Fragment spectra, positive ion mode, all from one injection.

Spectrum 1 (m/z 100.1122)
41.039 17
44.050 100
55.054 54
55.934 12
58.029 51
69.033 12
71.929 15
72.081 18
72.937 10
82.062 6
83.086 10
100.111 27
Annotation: Likely formula C6H13N ([M+H]+, ion C6H14N+).
Peaks: 100.111 precursor; 83.086 C6H11+ (NH3 lost); 72.081 C4H10N+ (C2H4 lost); 55.054 C4H7+ (C2H7N lost); 44.050 C2H6N+ (C4H8 lost); 41.039 C3H5+ (C3H9N lost)
Ranked candidates for C6H13N [M+H]+: CC1CCCCN1, p=0.13; Cyclohexylamine, NC1CCCCC1, p=0.06; 2,5-dimethylpyrrolidine, CC1CCC(C)N1, p=0.03; something else, p=0.78

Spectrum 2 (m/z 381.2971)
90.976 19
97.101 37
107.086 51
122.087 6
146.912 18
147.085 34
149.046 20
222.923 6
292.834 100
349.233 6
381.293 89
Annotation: Unassigned.

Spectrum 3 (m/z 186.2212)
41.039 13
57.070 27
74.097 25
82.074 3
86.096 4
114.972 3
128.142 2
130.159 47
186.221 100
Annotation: Composition C12H28N+; not identified further. Likely class: Organonitrogen compounds.
Peaks: 186.221 precursor; 130.159 C8H20N+ (C4H8 lost); 86.096 C5H12N+; 74.097 C4H12N+; 57.070 C4H9+; 41.039 C3H5+

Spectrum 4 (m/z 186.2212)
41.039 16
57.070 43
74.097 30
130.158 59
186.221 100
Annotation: Composition C12H28N+; not identified further. Likely class: Organonitrogen compounds.
Peaks: 186.221 precursor; 130.158 C8H20N+ (C4H8 lost); 74.097 C4H12N+; 57.070 C4H9+; 41.039 C3H5+

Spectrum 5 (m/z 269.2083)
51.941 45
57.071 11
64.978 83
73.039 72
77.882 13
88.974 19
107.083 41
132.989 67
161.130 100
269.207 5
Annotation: No annotation.

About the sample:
Source: Homo sapiens
Acquired on: 6545 Q-TOF LC/MS
Data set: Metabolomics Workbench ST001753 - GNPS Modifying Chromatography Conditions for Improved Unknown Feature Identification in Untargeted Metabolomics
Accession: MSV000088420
